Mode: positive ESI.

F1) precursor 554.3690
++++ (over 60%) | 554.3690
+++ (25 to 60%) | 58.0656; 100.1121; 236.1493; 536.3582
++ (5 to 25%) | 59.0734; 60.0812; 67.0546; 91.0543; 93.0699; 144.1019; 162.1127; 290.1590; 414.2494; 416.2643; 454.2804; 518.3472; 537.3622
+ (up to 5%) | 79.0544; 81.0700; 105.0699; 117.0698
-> Ion C30H52NO8+, likely [M+H]+ of C30H51NO8; structure open. Estimated probability 0.88. RT = 200 s.
Peak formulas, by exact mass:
- m/z 554.3690 C30H52NO8+ (precursor)
- m/z 536.3582 C30H50NO7+ (H2O lost)
- m/z 518.3472 C30H48NO6+ (2 H2O lost)
- m/z 454.2804 C24H40NO7+
- m/z 416.2643 C21H38NO7+
- m/z 414.2494 C21H36NO7+
- m/z 290.1590 C13H24NO6+
- m/z 236.1493 C10H22NO5+
- m/z 162.1127 C7H16NO3+
- m/z 144.1019 C7H14NO2+
- m/z 117.0698 C9H9+
- m/z 105.0699 C8H9+
- m/z 100.1121 C6H14N+
- m/z 93.0699 C7H9+
- m/z 91.0543 C7H7+
- m/z 81.0700 C6H9+
- m/z 79.0544 C6H7+
- m/z 67.0546 C5H7+
- m/z 60.0812 C3H10N+
- m/z 58.0656 C3H8N+

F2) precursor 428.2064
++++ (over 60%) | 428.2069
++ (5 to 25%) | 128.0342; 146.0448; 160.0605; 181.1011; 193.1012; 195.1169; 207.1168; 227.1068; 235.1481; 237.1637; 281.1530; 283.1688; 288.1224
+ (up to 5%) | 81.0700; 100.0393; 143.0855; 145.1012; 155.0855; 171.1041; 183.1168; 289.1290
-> Best ion formula, uncertain: C24H30NO6+. Estimated probability 0.89. RT = 195 s.
Peak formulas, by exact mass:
- m/z 428.2069 C24H30NO6+ (precursor)
- m/z 288.1224 C16H18NO4+
- m/z 283.1688 C19H23O2+
- m/z 281.1530 C19H21O2+
- m/z 237.1637 C18H21+
- m/z 235.1481 C18H19+
- m/z 227.1068 C15H15O2+
- m/z 207.1168 C16H15+
- m/z 195.1169 C15H15+
- m/z 193.1012 C15H13+
- m/z 183.1168 C14H15+
- m/z 181.1011 C14H13+
- m/z 171.1041 C12H13N+•
- m/z 160.0605 C6H10NO4+
- m/z 155.0855 C12H11+
- m/z 146.0448 C5H8NO4+
- m/z 145.1012 C11H13+
- m/z 143.0855 C11H11+
- m/z 128.0342 C5H6NO3+
- m/z 100.0393 C4H6NO2+
- m/z 81.0700 C6H9+

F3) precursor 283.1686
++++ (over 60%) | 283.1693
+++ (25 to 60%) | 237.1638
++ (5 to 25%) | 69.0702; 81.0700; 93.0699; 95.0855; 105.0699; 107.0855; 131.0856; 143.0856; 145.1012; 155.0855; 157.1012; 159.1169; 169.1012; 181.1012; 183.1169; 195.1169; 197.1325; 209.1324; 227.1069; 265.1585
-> Composition C19H23O2+; not identified further. Estimated probability 1.00. RT = 203 s.
Peak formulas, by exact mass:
- m/z 283.1693 C19H23O2+ (precursor)
- m/z 265.1585 C19H21O+ (H2O lost)
- m/z 237.1638 C18H21+ (CH2O2 lost)
- m/z 227.1069 C15H15O2+ (C4H8 lost)
- m/z 209.1324 C16H17+ (C3H6O2 lost)
- m/z 197.1325 C15H17+ (C4H6O2 lost)
- m/z 195.1169 C15H15+ (C4H8O2 lost)
- m/z 183.1169 C14H15+
- m/z 181.1012 C14H13+
- m/z 169.1012 C13H13+
- m/z 159.1169 C12H15+
- m/z 157.1012 C12H13+
- m/z 155.0855 C12H11+
- m/z 145.1012 C11H13+
- m/z 143.0856 C11H11+
- m/z 131.0856 C10H11+
- m/z 107.0855 C8H11+
- m/z 105.0699 C8H9+
- m/z 95.0855 C7H11+
- m/z 93.0699 C7H9+
- m/z 81.0700 C6H9+
- m/z 69.0702 C5H9+

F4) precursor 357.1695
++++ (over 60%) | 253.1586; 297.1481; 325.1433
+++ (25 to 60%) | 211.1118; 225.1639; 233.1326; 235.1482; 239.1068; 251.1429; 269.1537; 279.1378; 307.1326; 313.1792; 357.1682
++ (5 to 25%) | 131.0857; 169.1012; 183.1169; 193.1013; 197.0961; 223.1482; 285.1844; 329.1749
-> Composition C21H25O5+; not identified further. Estimated probability 0.99. RT = 203 s.
Peak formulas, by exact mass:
- m/z 357.1682 C21H25O5+ (precursor)
- m/z 329.1749 C20H25O4+ (CO lost)
- m/z 325.1433 C20H21O4+ (CH4O lost)
- m/z 313.1792 C20H25O3+ (CO2 lost)
- m/z 307.1326 C20H19O3+ (CH6O2 lost)
- m/z 297.1481 C19H21O3+ (C2H4O2 lost)
- m/z 285.1844 C19H25O2+ (C2O3 lost)
- m/z 279.1378 C19H19O2+ (C2H6O3 lost)
- m/z 269.1537 C18H21O2+ (C3H4O3 lost)
- m/z 253.1586 C18H21O+
- m/z 251.1429 C18H19O+
- m/z 239.1068 C16H15O2+
- m/z 235.1482 C18H19+
- m/z 233.1326 C18H17+
- m/z 225.1639 C17H21+
- m/z 223.1482 C17H19+
- m/z 211.1118 C15H15O+
- m/z 197.0961 C14H13O+
- m/z 193.1013 C15H13+
- m/z 183.1169 C14H15+
- m/z 169.1012 C13H13+
- m/z 131.0857 C10H11+

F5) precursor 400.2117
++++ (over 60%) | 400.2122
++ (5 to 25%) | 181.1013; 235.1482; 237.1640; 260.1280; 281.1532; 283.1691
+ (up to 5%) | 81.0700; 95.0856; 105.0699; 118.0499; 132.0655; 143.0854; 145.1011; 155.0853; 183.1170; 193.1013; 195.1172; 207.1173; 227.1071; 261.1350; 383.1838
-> Best ion formula, uncertain: C23H30NO5+. Estimated probability 0.78. RT = 198 s.
Peak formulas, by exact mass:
- m/z 400.2122 C23H30NO5+ (precursor)
- m/z 383.1838 C23H27O5+ (NH3 lost)
- m/z 283.1691 C19H23O2+
- m/z 281.1532 C19H21O2+
- m/z 261.1350 C15H19NO3+•
- m/z 260.1280 C15H18NO3+
- m/z 237.1640 C18H21+
- m/z 235.1482 C18H19+
- m/z 227.1071 C15H15O2+
- m/z 207.1173 C16H15+
- m/z 195.1172 C15H15+
- m/z 193.1013 C15H13+
- m/z 183.1170 C14H15+
- m/z 181.1013 C14H13+
- m/z 155.0853 C12H11+
- m/z 145.1011 C11H13+
- m/z 143.0854 C11H11+
- m/z 132.0655 C5H10NO3+
- m/z 118.0499 C4H8NO3+
- m/z 105.0699 C8H9+
- m/z 95.0856 C7H11+
- m/z 81.0700 C6H9+

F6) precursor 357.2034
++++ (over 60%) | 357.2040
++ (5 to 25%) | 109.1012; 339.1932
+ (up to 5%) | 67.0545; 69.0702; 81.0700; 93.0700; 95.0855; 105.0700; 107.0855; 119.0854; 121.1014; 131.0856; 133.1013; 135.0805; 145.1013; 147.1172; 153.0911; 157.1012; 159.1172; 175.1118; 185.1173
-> Ion C20H30NaO4+, likely [M+Na]+ of C20H30O4; structure open. Estimated probability 0.98. RT = 196 s.
Peak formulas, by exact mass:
- m/z 357.2040 C20H30NaO4+ (precursor)
- m/z 339.1932 C20H28NaO3+ (H2O lost)
- m/z 185.1173 C10H17O3+
- m/z 175.1118 C12H15O+
- m/z 159.1172 C12H15+
- m/z 157.1012 C12H13+
- m/z 153.0911 C9H13O2+
- m/z 147.1172 C11H15+
- m/z 145.1013 C11H13+
- m/z 135.0805 C9H11O+
- m/z 133.1013 C10H13+
- m/z 131.0856 C10H11+
- m/z 121.1014 C9H13+
- m/z 119.0854 C9H11+
- m/z 109.1012 C8H13+
- m/z 107.0855 C8H11+
- m/z 105.0700 C8H9+
- m/z 95.0855 C7H11+
- m/z 93.0700 C7H9+
- m/z 81.0700 C6H9+
- m/z 69.0702 C5H9+
- m/z 67.0545 C5H7+

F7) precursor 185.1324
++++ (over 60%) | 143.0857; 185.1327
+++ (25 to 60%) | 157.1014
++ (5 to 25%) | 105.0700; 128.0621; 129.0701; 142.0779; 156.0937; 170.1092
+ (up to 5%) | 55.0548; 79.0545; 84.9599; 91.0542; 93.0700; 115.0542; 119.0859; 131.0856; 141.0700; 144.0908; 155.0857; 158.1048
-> Composition C14H17+; not identified further. Estimated probability 1.00. RT = 205 s.
Peak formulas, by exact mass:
- m/z 185.1327 C14H17+ (precursor)
- m/z 170.1092 C13H14+•
- m/z 157.1014 C12H13+ (C2H4 lost)
- m/z 156.0937 C12H12+•
- m/z 155.0857 C12H11+ (C2H6 lost)
- m/z 143.0857 C11H11+ (C3H6 lost)
- m/z 142.0779 C11H10+•
- m/z 141.0700 C11H9+ (C3H8 lost)
- m/z 131.0856 C10H11+ (C4H6 lost)
- m/z 129.0701 C10H9+ (C4H8 lost)
- m/z 128.0621 C10H8+•
- m/z 105.0700 C8H9+ (C6H8 lost)
- m/z 55.0548 C4H7+

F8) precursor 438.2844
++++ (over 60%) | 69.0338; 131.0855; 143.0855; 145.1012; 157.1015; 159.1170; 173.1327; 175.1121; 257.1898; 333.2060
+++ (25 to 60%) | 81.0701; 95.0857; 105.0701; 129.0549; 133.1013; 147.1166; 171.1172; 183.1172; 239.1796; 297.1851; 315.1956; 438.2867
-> Composition C24H40NO6+; not identified further. Estimated probability 0.93. RT = 206 s.
Peak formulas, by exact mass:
- m/z 438.2867 C24H40NO6+ (precursor)
- m/z 333.2060 C20H29O4+
- m/z 257.1898 C18H25O+
- m/z 239.1796 C18H23+
- m/z 183.1172 C14H15+
- m/z 175.1121 C12H15O+
- m/z 173.1327 C13H17+
- m/z 171.1172 C13H15+
- m/z 159.1170 C12H15+
- m/z 157.1015 C12H13+
- m/z 147.1166 C11H15+
- m/z 145.1012 C11H13+
- m/z 143.0855 C11H11+
- m/z 133.1013 C10H13+
- m/z 131.0855 C10H11+
- m/z 129.0549 C6H9O3+
- m/z 105.0701 C8H9+
- m/z 95.0857 C7H11+
- m/z 81.0701 C6H9+
- m/z 69.0338 C4H5O+

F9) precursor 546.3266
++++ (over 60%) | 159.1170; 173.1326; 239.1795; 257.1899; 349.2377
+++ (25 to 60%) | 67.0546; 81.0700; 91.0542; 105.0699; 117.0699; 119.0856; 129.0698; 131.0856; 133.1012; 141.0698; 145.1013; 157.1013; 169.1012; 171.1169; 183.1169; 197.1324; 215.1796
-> Ion C27H48NO10+, likely [M+NH4]+ of C27H44O10; structure open. Estimated probability 1.00. RT = 201 s.
Peak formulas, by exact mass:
- m/z 349.2377 C21H33O4+
- m/z 257.1899 C18H25O+
- m/z 239.1795 C18H23+
- m/z 215.1796 C16H23+
- m/z 197.1324 C15H17+
- m/z 183.1169 C14H15+
- m/z 173.1326 C13H17+
- m/z 171.1169 C13H15+
- m/z 169.1012 C13H13+
- m/z 159.1170 C12H15+
- m/z 157.1013 C12H13+
- m/z 145.1013 C11H13+
- m/z 141.0698 C11H9+
- m/z 133.1012 C10H13+
- m/z 131.0856 C10H11+
- m/z 129.0698 C10H9+
- m/z 119.0856 C9H11+
- m/z 117.0699 C9H9+
- m/z 105.0699 C8H9+
- m/z 91.0542 C7H7+
- m/z 81.0700 C6H9+
- m/z 67.0546 C5H7+

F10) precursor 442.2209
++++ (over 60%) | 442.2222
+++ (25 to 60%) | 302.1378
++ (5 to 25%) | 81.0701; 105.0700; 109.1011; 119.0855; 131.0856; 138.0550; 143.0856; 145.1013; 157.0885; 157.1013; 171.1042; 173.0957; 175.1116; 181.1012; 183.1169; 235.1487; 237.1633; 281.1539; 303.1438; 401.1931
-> Composition C25H32NO6+; not identified further. Estimated probability 0.97. RT = 195 s.
Peak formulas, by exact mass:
- m/z 442.2222 C25H32NO6+ (precursor)
- m/z 302.1378 C17H20NO4+
- m/z 281.1539 C19H21O2+
- m/z 237.1633 C18H21+
- m/z 235.1487 C18H19+
- m/z 183.1169 C14H15+
- m/z 181.1012 C14H13+
- m/z 175.1116 C12H15O+
- m/z 173.0957 C12H13O+
- m/z 171.1042 C12H13N+•
- m/z 157.1013 C12H13+
- m/z 157.0885 C11H11N+•
- m/z 145.1013 C11H13+
- m/z 143.0856 C11H11+
- m/z 138.0550 C7H8NO2+
- m/z 131.0856 C10H11+
- m/z 119.0855 C9H11+
- m/z 109.1011 C8H13+
- m/z 105.0700 C8H9+
- m/z 81.0701 C6H9+

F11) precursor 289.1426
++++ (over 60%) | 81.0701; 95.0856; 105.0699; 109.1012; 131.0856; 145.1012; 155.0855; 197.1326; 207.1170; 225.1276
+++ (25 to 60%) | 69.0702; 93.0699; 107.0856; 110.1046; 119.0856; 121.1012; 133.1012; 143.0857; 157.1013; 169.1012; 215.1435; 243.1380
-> Composition C17H21O4+; not identified further. Estimated probability 0.99. RT = 202 s.
Peak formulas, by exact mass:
- m/z 243.1380 C16H19O2+ (CH2O2 lost)
- m/z 225.1276 C16H17O+ (CH2O2 + H2O lost)
- m/z 215.1435 C15H19O+ (C2H2O3 lost)
- m/z 207.1170 C16H15+ (CH6O4 lost)
- m/z 197.1326 C15H17+ (C2H4O4 lost)
- m/z 169.1012 C13H13+
- m/z 157.1013 C12H13+
- m/z 155.0855 C12H11+
- m/z 145.1012 C11H13+
- m/z 143.0857 C11H11+
- m/z 133.1012 C10H13+
- m/z 131.0856 C10H11+
- m/z 121.1012 C9H13+
- m/z 119.0856 C9H11+
- m/z 109.1012 C8H13+
- m/z 107.0856 C8H11+
- m/z 105.0699 C8H9+
- m/z 95.0856 C7H11+
- m/z 93.0699 C7H9+
- m/z 81.0701 C6H9+
- m/z 69.0702 C5H9+

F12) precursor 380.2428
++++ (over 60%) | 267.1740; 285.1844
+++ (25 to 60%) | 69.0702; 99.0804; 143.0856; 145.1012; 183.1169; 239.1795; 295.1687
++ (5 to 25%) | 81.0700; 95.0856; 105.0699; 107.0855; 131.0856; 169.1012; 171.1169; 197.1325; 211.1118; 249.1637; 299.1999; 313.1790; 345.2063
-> Ion C21H34NO5+, likely [M+NH4]+ of C21H30O5; structure open. Class: Prenol lipids. Estimated probability 0.99. RT = 203 s.
Peak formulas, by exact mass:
- m/z 345.2063 C21H29O4+ (H2O + NH3 lost)
- m/z 313.1790 C20H25O3+ (CH9NO2 lost)
- m/z 299.1999 C20H27O2+ (CH7NO3 lost)
- m/z 295.1687 C20H23O2+ (CH11NO3 lost)
- m/z 285.1844 C19H25O2+ (C2H9NO3 lost)
- m/z 267.1740 C19H23O+
- m/z 249.1637 C19H21+
- m/z 239.1795 C18H23+
- m/z 197.1325 C15H17+
- m/z 183.1169 C14H15+
- m/z 171.1169 C13H15+
- m/z 169.1012 C13H13+
- m/z 145.1012 C11H13+
- m/z 143.0856 C11H11+
- m/z 131.0856 C10H11+
- m/z 107.0855 C8H11+
- m/z 105.0699 C8H9+
- m/z 99.0804 C6H11O+
- m/z 95.0856 C7H11+
- m/z 81.0700 C6H9+
- m/z 69.0702 C5H9+

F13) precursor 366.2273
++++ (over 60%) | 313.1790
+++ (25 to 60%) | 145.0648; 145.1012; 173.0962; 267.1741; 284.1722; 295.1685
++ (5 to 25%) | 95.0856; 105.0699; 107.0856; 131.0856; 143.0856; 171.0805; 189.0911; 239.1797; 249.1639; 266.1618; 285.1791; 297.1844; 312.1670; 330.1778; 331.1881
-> Ion C20H32NO5+, likely [M+NH4]+ of C20H28O5; structure open. Estimated probability 0.97. RT = 202 s.
Peak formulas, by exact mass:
- m/z 313.1790 C20H25O3+ (2 H2O + NH3 lost)
- m/z 295.1685 C20H23O2+ (H9NO3 lost)
- m/z 267.1741 C19H23O+ (CH9NO4 lost)
- m/z 249.1639 C19H21+
- m/z 239.1797 C18H23+
- m/z 189.0911 C12H13O2+
- m/z 173.0962 C12H13O+
- m/z 171.0805 C12H11O+
- m/z 145.1012 C11H13+
- m/z 145.0648 C10H9O+
- m/z 143.0856 C11H11+
- m/z 131.0856 C10H11+
- m/z 107.0856 C8H11+
- m/z 105.0699 C8H9+
- m/z 95.0856 C7H11+

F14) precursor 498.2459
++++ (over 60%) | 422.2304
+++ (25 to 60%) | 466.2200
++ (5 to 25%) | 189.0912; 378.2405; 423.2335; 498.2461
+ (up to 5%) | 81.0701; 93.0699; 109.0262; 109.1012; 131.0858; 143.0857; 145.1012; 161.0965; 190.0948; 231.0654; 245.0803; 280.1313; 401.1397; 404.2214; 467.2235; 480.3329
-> Ion C26H37NNaO7+, likely [M+Na]+ of C26H37NO7; structure open. Estimated probability 0.94. RT = 200 s.
Peak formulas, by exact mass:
- m/z 498.2461 C26H37NNaO7+ (precursor)
- m/z 466.2200 C25H33NNaO6+ (CH4O lost)
- m/z 378.2405 C23H33NNaO2+
- m/z 189.0912 C12H13O2+

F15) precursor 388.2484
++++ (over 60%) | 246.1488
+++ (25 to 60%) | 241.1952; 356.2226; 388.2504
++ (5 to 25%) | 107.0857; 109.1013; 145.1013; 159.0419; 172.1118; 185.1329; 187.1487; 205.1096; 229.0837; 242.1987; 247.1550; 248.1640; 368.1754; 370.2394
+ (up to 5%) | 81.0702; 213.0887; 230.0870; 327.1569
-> Best ion formula, uncertain: C23H34NO4+. Estimated probability 0.78. RT = 200 s.
Peak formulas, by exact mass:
- m/z 388.2504 C23H34NO4+ (precursor)
- m/z 370.2394 C23H32NO3+ (H2O lost)
- m/z 356.2226 C22H30NO3+ (CH4O lost)
- m/z 248.1640 C15H22NO2+
- m/z 246.1488 C15H20NO2+
- m/z 241.1952 C18H25+
- m/z 187.1487 C14H19+
- m/z 185.1329 C14H17+
- m/z 172.1118 C12H14N+
- m/z 145.1013 C11H13+
- m/z 109.1013 C8H13+
- m/z 107.0857 C8H11+
- m/z 81.0702 C6H9+

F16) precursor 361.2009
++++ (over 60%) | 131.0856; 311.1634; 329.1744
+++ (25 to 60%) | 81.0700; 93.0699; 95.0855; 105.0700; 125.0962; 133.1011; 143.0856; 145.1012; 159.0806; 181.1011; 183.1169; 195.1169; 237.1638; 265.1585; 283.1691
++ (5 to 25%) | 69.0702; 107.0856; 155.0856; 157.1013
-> Composition C21H29O5+; not identified further. Estimated probability 1.00. RT = 202 s.
Peak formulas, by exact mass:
- m/z 329.1744 C20H25O4+ (CH4O lost)
- m/z 311.1634 C20H23O3+ (CH6O2 lost)
- m/z 283.1691 C19H23O2+ (C2H6O3 lost)
- m/z 265.1585 C19H21O+ (C2H8O4 lost)
- m/z 237.1638 C18H21+
- m/z 195.1169 C15H15+
- m/z 183.1169 C14H15+
- m/z 181.1011 C14H13+
- m/z 159.0806 C11H11O+
- m/z 157.1013 C12H13+
- m/z 155.0856 C12H11+
- m/z 145.1012 C11H13+
- m/z 143.0856 C11H11+
- m/z 133.1011 C10H13+
- m/z 131.0856 C10H11+
- m/z 125.0962 C8H13O+
- m/z 107.0856 C8H11+
- m/z 105.0700 C8H9+
- m/z 95.0855 C7H11+
- m/z 93.0699 C7H9+
- m/z 81.0700 C6H9+
- m/z 69.0702 C5H9+

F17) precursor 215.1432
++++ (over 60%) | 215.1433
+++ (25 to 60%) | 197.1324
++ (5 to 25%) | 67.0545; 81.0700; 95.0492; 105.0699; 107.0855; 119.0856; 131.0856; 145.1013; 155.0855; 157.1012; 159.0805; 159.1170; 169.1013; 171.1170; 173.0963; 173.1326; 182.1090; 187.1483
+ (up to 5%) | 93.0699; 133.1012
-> Composition C15H19O+; not identified further. Class: Prenol lipids. Estimated probability 1.00. Co-elutes with F11, which gives this ion as a fragment: possibly formed in the source. RT = 200 s.
Peak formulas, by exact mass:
- m/z 215.1433 C15H19O+ (precursor)
- m/z 197.1324 C15H17+ (H2O lost)
- m/z 187.1483 C14H19+ (CO lost)
- m/z 182.1090 C14H14+•
- m/z 173.1326 C13H17+ (C2H2O lost)
- m/z 173.0963 C12H13O+ (C3H6 lost)
- m/z 171.1170 C13H15+ (C2H4O lost)
- m/z 169.1013 C13H13+ (C2H6O lost)
- m/z 159.1170 C12H15+ (C3H4O lost)
- m/z 159.0805 C11H11O+ (C4H8 lost)
- m/z 157.1012 C12H13+ (C3H6O lost)
- m/z 155.0855 C12H11+ (C3H8O lost)
- m/z 145.1013 C11H13+ (C4H6O lost)
- m/z 133.1012 C10H13+ (C5H6O lost)
- m/z 131.0856 C10H11+ (C5H8O lost)
- m/z 119.0856 C9H11+ (C6H8O lost)
- m/z 107.0855 C8H11+
- m/z 105.0699 C8H9+
- m/z 95.0492 C6H7O+
- m/z 93.0699 C7H9+
- m/z 81.0700 C6H9+
- m/z 67.0545 C5H7+

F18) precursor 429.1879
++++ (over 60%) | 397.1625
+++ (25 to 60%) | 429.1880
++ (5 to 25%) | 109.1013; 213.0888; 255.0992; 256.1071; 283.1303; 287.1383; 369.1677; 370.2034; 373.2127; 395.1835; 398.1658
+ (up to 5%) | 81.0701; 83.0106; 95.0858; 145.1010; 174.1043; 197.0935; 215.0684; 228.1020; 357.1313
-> Ion C22H30NaO7+, likely [M+Na]+ of C22H30O7; structure open. Estimated probability 0.96. RT = 204 s.
Peak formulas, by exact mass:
- m/z 429.1880 C22H30NaO7+ (precursor)
- m/z 397.1625 C21H26NaO6+ (CH4O lost)
- m/z 369.1677 C20H26NaO5+ (C2H4O2 lost)
- m/z 283.1303 C16H20NaO3+
- m/z 256.1071 C14H17NaO3+•
- m/z 255.0992 C14H16NaO3+
- m/z 213.0888 C12H14NaO2+
- m/z 145.1010 C11H13+
- m/z 109.1013 C8H13+

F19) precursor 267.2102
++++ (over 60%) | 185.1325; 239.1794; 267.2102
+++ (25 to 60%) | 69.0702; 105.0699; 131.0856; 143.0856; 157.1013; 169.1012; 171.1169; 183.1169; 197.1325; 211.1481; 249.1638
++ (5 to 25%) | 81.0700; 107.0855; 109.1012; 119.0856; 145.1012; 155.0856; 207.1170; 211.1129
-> Composition C20H27+; not identified further. Estimated probability 1.00. RT = 197 s.
Peak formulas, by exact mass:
- m/z 267.2102 C20H27+ (precursor)
- m/z 239.1794 C18H23+ (C2H4 lost)
- m/z 211.1481 C16H19+ (C4H8 lost)
- m/z 197.1325 C15H17+ (C5H10 lost)
- m/z 185.1325 C14H17+ (C6H10 lost)
- m/z 183.1169 C14H15+ (C6H12 lost)
- m/z 171.1169 C13H15+ (C7H12 lost)
- m/z 169.1012 C13H13+ (C7H14 lost)
- m/z 157.1013 C12H13+
- m/z 155.0856 C12H11+
- m/z 145.1012 C11H13+
- m/z 143.0856 C11H11+
- m/z 131.0856 C10H11+
- m/z 119.0856 C9H11+
- m/z 109.1012 C8H13+
- m/z 107.0855 C8H11+
- m/z 105.0699 C8H9+
- m/z 81.0700 C6H9+
- m/z 69.0702 C5H9+

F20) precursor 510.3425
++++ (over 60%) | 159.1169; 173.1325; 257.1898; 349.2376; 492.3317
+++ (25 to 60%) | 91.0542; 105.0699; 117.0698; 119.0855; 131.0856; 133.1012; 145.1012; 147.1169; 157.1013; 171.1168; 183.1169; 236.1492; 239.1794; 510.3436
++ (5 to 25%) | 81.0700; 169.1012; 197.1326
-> Best ion formula, uncertain: C28H48NO7+. Estimated probability 0.65. RT = 200 s.
Peak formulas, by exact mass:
- m/z 510.3436 C28H48NO7+ (precursor)
- m/z 492.3317 C28H46NO6+ (H2O lost)
- m/z 349.2376 C21H33O4+
- m/z 257.1898 C18H25O+
- m/z 239.1794 C18H23+
- m/z 236.1492 C10H22NO5+
- m/z 197.1326 C15H17+
- m/z 183.1169 C14H15+
- m/z 173.1325 C13H17+
- m/z 171.1168 C13H15+
- m/z 169.1012 C13H13+
- m/z 159.1169 C12H15+
- m/z 157.1013 C12H13+
- m/z 147.1169 C11H15+
- m/z 145.1012 C11H13+
- m/z 133.1012 C10H13+
- m/z 131.0856 C10H11+
- m/z 119.0855 C9H11+
- m/z 117.0698 C9H9+
- m/z 105.0699 C8H9+
- m/z 91.0542 C7H7+
- m/z 81.0700 C6H9+

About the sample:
Source given for the study: environmental samples
Mass spectrometer: Q Exactive
Preparation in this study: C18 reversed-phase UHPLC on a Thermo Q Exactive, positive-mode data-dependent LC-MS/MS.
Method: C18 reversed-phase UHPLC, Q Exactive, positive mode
Study: EMP 500 Metabolomics
MassIVE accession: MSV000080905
